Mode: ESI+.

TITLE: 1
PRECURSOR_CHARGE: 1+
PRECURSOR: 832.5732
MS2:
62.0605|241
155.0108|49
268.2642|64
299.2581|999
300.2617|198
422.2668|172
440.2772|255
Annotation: Unknown. Retention 297 s.

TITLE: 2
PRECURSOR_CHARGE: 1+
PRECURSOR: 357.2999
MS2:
69.0702|749 [C5H9+]
81.0701|819 [C6H9+]
83.0857|822 [C6H11+]
95.0856|999 [C7H11+]
109.1014|642 [C8H13+]
121.1015|940 [C9H13+]
135.1172|878 [C10H15+]
247.2422|684 [C18H31+ (C3H10O4 lost)]
265.2528|834 [C18H33O+ (C3H8O3 lost)]
339.2896|812 [C21H39O3+ (H2O lost)]
Annotation: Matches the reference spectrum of MG 18:1: C21H40O4, ion [M+H]+. The chain is known only by its carbons and double bonds. Class: monoacylglycerol. Retention 399 s.

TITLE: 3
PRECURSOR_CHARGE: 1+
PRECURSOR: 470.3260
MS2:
60.0812|73 [C3H10N+]
67.0546|107 [C5H7+]
79.0544|91 [C6H7+]
81.0700|111 [C6H9+]
85.0285|999 [C4H5O2+]
91.0542|94 [C7H7+]
93.0700|90 [C7H9+]
95.0855|72 [C7H11+]
119.0857|68 [C9H11+]
470.3265|194 [C29H44NO4+ precursor]
Annotation: The ion is C29H44NO4+. Class: Fatty Acyls. Estimated probability 0.99. Retention 323 s.

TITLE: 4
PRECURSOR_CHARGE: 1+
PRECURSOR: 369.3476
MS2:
60.0813|72 [C3H10N+]
83.0493|209 [C5H7O+]
85.0285|413 [C4H5O2+]
95.0855|54 [C7H11+]
100.0757|999 [C5H10NO+]
101.0792|47
310.2740|649 [C19H36NO2+ (C3H9N lost)]
311.2772|123
369.3477|710 [C22H45N2O2+ precursor]
Annotation: The ion is C22H45N2O2+. Estimated probability 0.93. Retention 293 s.

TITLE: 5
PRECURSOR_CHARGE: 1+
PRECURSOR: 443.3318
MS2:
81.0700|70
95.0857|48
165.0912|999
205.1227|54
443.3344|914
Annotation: No confident match or formula. Retention 362 s.

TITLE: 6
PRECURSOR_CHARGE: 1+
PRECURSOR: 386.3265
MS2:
60.0812|103 [C3H10N+]
85.0285|999 [C4H5O2+]
86.0318|43
89.0598|64
133.0611|47
327.2531|66 [C19H35O4+ (C3H9N lost)]
386.3266|370 [C22H44NO4+ precursor]
Annotation: [M+H]+ of CAR 15:0, C22H43NO4 (rule-based lipid annotation). The spectrum gives chain length, not branching or attachment site. Retention 316 s.

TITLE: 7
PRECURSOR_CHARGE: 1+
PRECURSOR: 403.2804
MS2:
60.0448|136 [C2H6NO+]
106.0500|545 [C3H8NO3+]
116.0344|136 [C4H6NO3+]
145.0610|999 [C5H9N2O3+]
163.0764|146 [C10H11O2+]
223.2057|210 [C15H27O+ (C5H12N2O5 lost)]
252.2324|130 [C16H30NO+ (C4H9NO5 lost)]
270.2429|124 [C16H32NO2+ (C4H7NO4 lost)]
298.2377|415 [C17H32NO3+ (C3H7NO3 lost)]
385.2699|227 [C20H37N2O5+ (H2O lost)]
Annotation: Likely formula C20H38N2O6 ([M+H]+, ion C20H39N2O6+). Class: Carboxylic acids and derivatives. Estimated probability 0.97. Retention 293 s.
Chance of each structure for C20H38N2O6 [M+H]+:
CC(C)CCCCCCCCCC(O)CC(=O)NCC(=O)NC(CO)C(=O)O (in silico), p=0.12
CCCCCCCCCCCCC(O)CC(=O)NCC(=O)NC(CO)C(=O)O (in silico), p=0.06
something else, p=0.82

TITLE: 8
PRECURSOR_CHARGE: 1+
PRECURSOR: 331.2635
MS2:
67.0546|96 [C5H7+]
81.0701|195 [C6H9+]
93.0698|117 [C7H9+]
95.0856|183 [C7H11+]
98.0601|91
105.0337|90 [C7H5O+]
121.1012|147 [C9H13+]
135.1171|96 [C10H15+ (C12H20O2 lost)]
149.0599|999 [C9H9O2+ (C13H26 lost)]
331.2635|198 [C22H35O2+ precursor]
Annotation: The ion is C22H35O2+. Estimated probability 1.00. Retention 404 s.

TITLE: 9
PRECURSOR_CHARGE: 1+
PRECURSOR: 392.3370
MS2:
57.0704|553 [C4H9+]
69.0702|433 [C5H9+]
71.0858|531 [C5H11+]
89.0597|999
111.1170|389 [C8H15+]
133.0862|478
149.0235|920
195.1232|811 [C8H19O5+ (C13H27N lost)]
351.1619|450
369.1725|404
Annotation: The ion is C21H46NO5+. Class: Organooxygen compounds. Estimated probability 0.95. Retention 353 s.

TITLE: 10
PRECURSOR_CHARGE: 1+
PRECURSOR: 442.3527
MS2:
60.0813|129 [C3H10N+]
81.0701|41 [C6H9+]
85.0285|999 [C4H5O2+]
86.0319|43
95.0856|44 [C7H11+]
144.1021|46 [C7H14NO2+]
145.0499|69 [C6H9O4+]
165.0912|108 [C10H13O2+]
442.3529|475 [C25H48NO5+ precursor]
Annotation: acylcarnitine; CAR 18:1;O; C25H47NO5; [M+H]+. Only the carbons, unsaturation and extra oxygens of the chain are known. Retention 311 s.

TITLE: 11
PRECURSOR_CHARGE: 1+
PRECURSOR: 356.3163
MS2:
72.0811|999 [C4H10N+]
81.0700|79 [C6H9+]
83.0857|84 [C6H11+]
95.0856|101 [C7H11+]
118.0865|831 [C5H12NO2+]
121.1014|90 [C9H13+]
135.1172|74 [C10H15+]
247.2422|87 [C18H31+ (C3H11NO3 lost)]
265.2527|99 [C18H33O+ (C3H9NO2 lost)]
339.2896|76 [C21H39O3+ (NH3 lost)]
Annotation: Likely formula C21H41NO3 ([M+H]+, ion C21H42NO3+). Class: Carboxylic acids and derivatives. Estimated probability 0.97. Retention 404 s.
Chance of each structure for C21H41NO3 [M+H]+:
N-Palmitoyl valine, CCCCCCCCCCCCCCCC(=O)NC(C(=O)O)C(C)C, p=0.19
2-(hexadecanoylamino)pentanoic acid, CCCCCCCCCCCCCCCC(=O)NC(CCC)C(=O)O, p=0.03
something else, p=0.78

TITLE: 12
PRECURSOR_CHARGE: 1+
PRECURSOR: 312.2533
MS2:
69.0702|616 [C5H9+]
81.0701|575 [C6H9+]
95.0856|819 [C7H11+]
119.0858|595 [C9H11+ (C9H23NO3 lost)]
123.1170|536 [C9H15+ (C9H19NO3 lost)]
135.1171|630 [C10H15+ (C8H19NO3 lost)]
137.0965|999 [C9H13O+ (C9H21NO2 lost)]
175.1484|679
193.1593|527 [C13H21O+ (C5H13NO2 lost)]
277.2165|596 [C18H29O2+ (H2O + NH3 lost)]
Annotation: The ion is C18H34NO3+. Estimated probability 1.00. Retention 295 s.

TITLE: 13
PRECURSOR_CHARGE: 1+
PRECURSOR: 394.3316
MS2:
57.0703|98 [C4H9+]
71.0858|99 [C5H11+]
86.0965|999 [C5H12N+]
87.0999|76
89.0598|304
95.0855|80 [C7H11+]
132.1022|810 [C6H14NO2+]
133.0862|169
195.1232|272
377.3270|72
Annotation: Likely formula C24H43NO3 ([M+H]+, ion C24H44NO3+). Class: Carboxylic acids and derivatives. Estimated probability 0.95. Retention 400 s.

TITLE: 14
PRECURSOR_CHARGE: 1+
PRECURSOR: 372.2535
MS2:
85.0285|178 [C4H5O2+]
95.0856|173 [C7H11+]
107.0492|174 [C7H7O+]
123.0442|920 [C7H7O2+]
137.0237|215 [C7H5O3+]
149.0599|226 [C9H9O2+]
163.0753|196 [C10H11O2+]
175.0756|129 [C11H11O2+ (C12H23NO lost)]
271.1693|132 [C18H23O2+ (C5H11NO lost)]
372.2533|999 [C23H34NO3+ precursor]
Annotation: The ion is C23H34NO3+. Class: Phenols. Estimated probability 0.99. Retention 312 s.

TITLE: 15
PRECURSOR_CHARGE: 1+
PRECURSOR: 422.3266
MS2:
60.0812|169 [C3H10N+]
67.0546|109 [C5H7+]
81.0701|191 [C6H9+]
85.0285|999 [C4H5O2+]
86.0319|59
95.0856|194 [C7H11+]
109.1013|90 [C8H13+]
121.1015|67 [C9H13+]
144.1022|61 [C7H14NO2+]
422.3267|448 [C25H44NO4+ precursor]
Annotation: The ion is C25H44NO4+. Class: Fatty Acyls. Estimated probability 1.00. Retention 311 s.

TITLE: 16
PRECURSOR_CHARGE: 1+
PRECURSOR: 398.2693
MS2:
69.0703|173 [C5H9+]
81.0701|194 [C6H9+]
84.0810|253 [C5H10N+]
86.0966|620 [C5H12N+]
95.0857|310 [C7H11+]
98.0966|290 [C6H12N+]
109.1015|260 [C8H13+]
135.0445|735 [C8H7O2+]
149.1328|163 [C11H17+]
398.2692|999 [C25H36NO3+ precursor]
Annotation: The ion is C25H36NO3+. Class: Benzodioxoles. Estimated probability 1.00. Retention 396 s.

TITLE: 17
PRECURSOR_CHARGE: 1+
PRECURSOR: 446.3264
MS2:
69.0702|41 [C5H9+]
83.0857|41 [C6H11+]
136.0761|203 [C8H10NO+]
165.0548|153 [C9H9O3+]
165.0912|999 [C10H13O2+]
166.0944|173
177.0915|82
182.0816|174 [C9H12NO3+]
191.1070|45 [C12H15O2+]
203.1070|80
Annotation: [M+H]+ of C27H43NO4. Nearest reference: FA 18:1 amide of tyrosine; the fit is partial. (N-acyl amide). Retention 383 s.

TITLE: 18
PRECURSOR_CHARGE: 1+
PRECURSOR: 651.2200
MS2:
337.1047|999 [C18H18NaO5+]
337.2349|123
338.1080|191
Annotation: The ion is C36H36NaO10+. Estimated probability 0.98. Retention 304 s.

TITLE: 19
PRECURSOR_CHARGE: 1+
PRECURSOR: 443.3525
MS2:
81.0701|655 [C6H9+]
95.0856|894 [C7H11+]
107.0857|441 [C8H11+]
109.1014|999 [C8H13+]
121.1015|644 [C9H13+]
123.1171|527 [C9H15+]
149.1327|484 [C11H17+]
165.0912|808 [C10H13O2+]
217.1950|511 [C16H25+]
425.3774|435
Annotation: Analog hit: 24(S)-hydroxycholesterol | CC(C)C(O)CCC(C)C1CCC2C3CC=C4CC(O)CCC4(C)C3CCC12C | [M+H-H2O]+ | delta +58.0055 | +C2H2O2. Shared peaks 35, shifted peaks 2. Ion formula C29H47O3+. Treat the relationship as a lead only. Retention 406 s.

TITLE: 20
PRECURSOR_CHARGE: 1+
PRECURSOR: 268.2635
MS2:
55.0547|230 [C4H7+]
57.0704|255 [C4H9+]
60.0448|352 [C2H6NO+]
69.0702|340 [C5H9+ (C12H25NO lost)]
81.0700|374 [C6H9+ (C11H25NO lost)]
83.0856|791 [C6H11+ (C11H23NO lost)]
95.0856|549 [C7H11+ (C10H23NO lost)]
97.1013|338 [C7H13+ (C10H21NO lost)]
109.1014|250 [C8H13+ (C9H21NO lost)]
268.2635|999 [C17H34NO+ precursor]
Annotation: The ion is C17H34NO+. Estimated probability 0.99. Retention 285 s.

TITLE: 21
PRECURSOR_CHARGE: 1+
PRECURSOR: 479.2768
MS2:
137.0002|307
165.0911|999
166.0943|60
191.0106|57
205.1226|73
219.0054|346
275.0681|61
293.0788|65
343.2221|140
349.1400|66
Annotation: Unknown. Retention 367 s.

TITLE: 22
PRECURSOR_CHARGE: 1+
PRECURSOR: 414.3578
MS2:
85.0285|52
86.0965|999 [C5H12N+]
87.1000|52
89.0598|66
119.0857|54
132.1022|942 [C6H14NO2+]
133.1055|65
345.2379|55
346.2411|105
396.3474|87 [C24H46NO3+ (H2O lost)]
Annotation: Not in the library, but it fragments like 3-hydroxyhexadecanoyl leucine (CCCCCCCCCCCCCC(O)CC(=O)NC(CC(C)C)C(=O)O) offset by +28.0313 = +C2H4. (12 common, 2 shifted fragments) Formula C24H47NO4, [M+H]+. Most simply C2H4 more (chain two carbons longer, or two methyls), position undetermined. Treat the relationship as a lead only. Retention 359 s.

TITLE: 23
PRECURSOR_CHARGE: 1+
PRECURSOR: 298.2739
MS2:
62.0604|944 [C2H8NO+]
67.0546|571 [C5H7+]
69.0702|520 [C5H9+]
81.0700|999 [C6H9+]
95.0855|971 [C7H11+]
109.1013|553 [C8H13+ (C10H23NO2 lost)]
121.1014|456 [C9H13+ (C9H23NO2 lost)]
123.1170|346 [C9H15+ (C9H21NO2 lost)]
279.2319|504
280.2354|388
Annotation: N-acylethanolamine; NAE 16:1; C18H35NO2; [M+H]+. Retention 344 s.

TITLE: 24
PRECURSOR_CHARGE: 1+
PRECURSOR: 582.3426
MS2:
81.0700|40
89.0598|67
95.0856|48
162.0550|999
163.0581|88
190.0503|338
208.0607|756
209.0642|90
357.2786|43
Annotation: Not annotated. Retention 320 s.

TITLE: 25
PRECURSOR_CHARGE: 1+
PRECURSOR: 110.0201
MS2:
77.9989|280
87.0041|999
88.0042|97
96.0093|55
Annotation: Not annotated. Retention 344 s.

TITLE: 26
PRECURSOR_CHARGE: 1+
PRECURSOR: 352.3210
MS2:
62.0604|999 [C2H8NO+]
67.0546|130 [C5H7+]
80.9480|422
81.0700|131 [C6H9+]
90.0550|352 [C3H8NO2+]
90.9766|370
95.0855|180 [C7H11+]
158.9640|101
335.2948|117 [C22H39O2+ (NH3 lost)]
352.3218|126 [C22H42NO2+ precursor]
Annotation: [M+H]+ of NAE 20:2, C22H41NO2 (rule-based lipid annotation). Retention 390 s.

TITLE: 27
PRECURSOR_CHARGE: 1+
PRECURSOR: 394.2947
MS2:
60.0812|74 [C3H10N+]
67.0546|53 [C5H7+]
81.0701|101 [C6H9+]
85.0285|999 [C4H5O2+]
93.0699|66 [C7H9+]
107.0855|54 [C8H11+]
121.1015|70 [C9H13+]
335.2216|210 [C20H31O4+ (C3H9N lost)]
336.2252|59
394.2950|336 [C23H40NO4+ precursor]
Annotation: acylcarnitine; CAR 16:3; C23H39NO4; [M+H]+. Double-bond position and branching are not determined. Retention 306 s.

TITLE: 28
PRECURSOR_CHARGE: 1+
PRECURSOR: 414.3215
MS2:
60.0812|55 [C3H10N+]
81.0700|116 [C6H9+]
85.0285|59 [C4H5O2+]
95.0855|146 [C7H11+]
109.1014|103 [C8H13+]
119.0858|999 [C9H11+]
120.0891|66
135.0808|56 [C9H11O+]
357.2787|61
414.3214|244 [C23H44NO5+ precursor]
Annotation: The ion is C23H44NO5+. Estimated probability 1.00. Retention 296 s.

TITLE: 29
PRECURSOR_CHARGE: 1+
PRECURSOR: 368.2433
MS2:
60.0812|132 [C3H10N+]
83.0493|155 [C5H7O+]
85.0285|999 [C4H5O2+]
95.0856|141 [C7H11+]
100.0758|994 [C5H10NO+]
107.0857|135 [C8H11+]
149.0602|200 [C9H9O2+]
163.0756|186 [C10H11O2+]
310.2742|805
311.2774|107
Annotation: [M+H]+ of CAR 13:3;O, C20H33NO5 (rule-based lipid annotation). Retention 290 s.

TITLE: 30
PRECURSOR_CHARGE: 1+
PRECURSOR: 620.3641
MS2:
97.1013|358 [C7H13+]
107.0856|111 [C8H11+]
125.0964|500 [C8H13O+]
153.0912|141 [C9H13O2+]
171.1017|211 [C9H15O3+]
189.1125|351 [C9H17O4+]
227.1278|999 [C12H19O4+]
228.1313|124
397.2222|284 [C21H33O7+]
415.2327|346 [C21H35O8+]
Annotation: Ion formula probably C30H54NO12+. Retention 287 s.

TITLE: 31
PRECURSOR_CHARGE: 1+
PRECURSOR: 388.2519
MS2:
67.0546|54
81.0701|100 [C6H9+]
85.0285|65
89.0597|133
95.0855|111 [C7H11+]
109.1013|76 [C8H13+]
123.1171|44 [C9H15+]
126.0222|999 [C2H8NO3S+]
133.0863|61
263.2370|52 [C18H31O+ (C2H7NO3S lost)]
Annotation: Tentative: FA 18:2 amide of taurine (C20H37NO4S, [M+H]+). Double-bond position and branching are not determined. (N-acyl amide). Retention 323 s.

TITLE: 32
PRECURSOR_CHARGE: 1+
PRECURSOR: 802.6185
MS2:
215.1795|53 [C16H23+]
339.2683|114 [C24H35O+]
357.2789|999 [C24H37O2+]
358.2822|232
375.2894|66 [C24H39O3+]
410.3266|51 [C24H44NO4+]
Annotation: The ion is C48H84NO8+. This ion alone may not settle the call. Estimated probability 0.97. Retention 298 s.

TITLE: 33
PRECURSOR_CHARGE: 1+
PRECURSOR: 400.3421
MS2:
60.0812|103 [C3H10N+]
85.0285|999 [C4H5O2+]
86.0318|41
400.3422|271 [C23H46NO4+ precursor]
Annotation: The ion is C23H46NO4+. Class: Fatty Acyls. Estimated probability 1.00. Retention 335 s.

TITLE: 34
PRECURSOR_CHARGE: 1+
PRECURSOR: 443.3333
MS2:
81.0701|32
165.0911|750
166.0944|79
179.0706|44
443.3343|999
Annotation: Unassigned. Retention 373 s.

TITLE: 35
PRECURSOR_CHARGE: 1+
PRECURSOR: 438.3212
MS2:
60.0812|187 [C3H10N+]
67.0546|175 [C5H7+]
81.0700|294 [C6H9+]
85.0285|279 [C4H5O2+]
93.0699|153 [C7H9+]
95.0856|311 [C7H11+]
109.1013|211 [C8H13+]
135.1172|207 [C10H15+]
299.2582|999 [C18H35O3+ (C7H9NO2 lost)]
438.3214|637 [C25H44NO5+ precursor]
Annotation: The ion is C25H44NO5+. Estimated probability 1.00. Retention 291 s.

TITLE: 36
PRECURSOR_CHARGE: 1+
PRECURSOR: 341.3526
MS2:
57.0703|46 [C4H9+]
69.0702|47 [C5H9+]
71.0858|47 [C5H11+]
81.0701|51 [C6H9+]
86.0965|999 [C5H12N+]
87.0441|43
87.0999|62
103.1230|106 [C5H15N2+]
324.3261|156 [C21H42NO+ (NH3 lost)]
341.3527|785 [C21H45N2O+ precursor]
Annotation: Likely formula C21H44N2O ([M+H]+, ion C21H45N2O+). Class: Fatty Acyls. Estimated probability 0.95. Retention 317 s.
Chance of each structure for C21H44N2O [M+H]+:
N-(5-aminopentyl)hexadecanamide, CCCCCCCCCCCCCCCC(=O)NCCCCCN (in silico), p=0.11
something else, p=0.89

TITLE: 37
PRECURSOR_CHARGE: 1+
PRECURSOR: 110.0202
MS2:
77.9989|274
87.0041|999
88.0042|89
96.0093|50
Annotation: Not annotated. Retention 330 s.

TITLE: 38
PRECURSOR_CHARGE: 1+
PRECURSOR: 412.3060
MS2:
60.0812|257 [C3H10N+]
67.0546|194 [C5H7+]
85.0285|608 [C4H5O2+]
95.0856|258 [C7H11+]
109.1014|266 [C8H13+]
121.1014|436 [C9H13+]
135.1171|279 [C10H15+]
180.9899|219
191.1798|268 [C14H23+]
412.3058|999 [C23H42NO5+ precursor]
Annotation: Lipid: CAR 16:2;O (C23H41NO5, [M+H]+). Retention 285 s.

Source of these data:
Sample origin: Homo sapiens
Instrument: Q Exactive
Study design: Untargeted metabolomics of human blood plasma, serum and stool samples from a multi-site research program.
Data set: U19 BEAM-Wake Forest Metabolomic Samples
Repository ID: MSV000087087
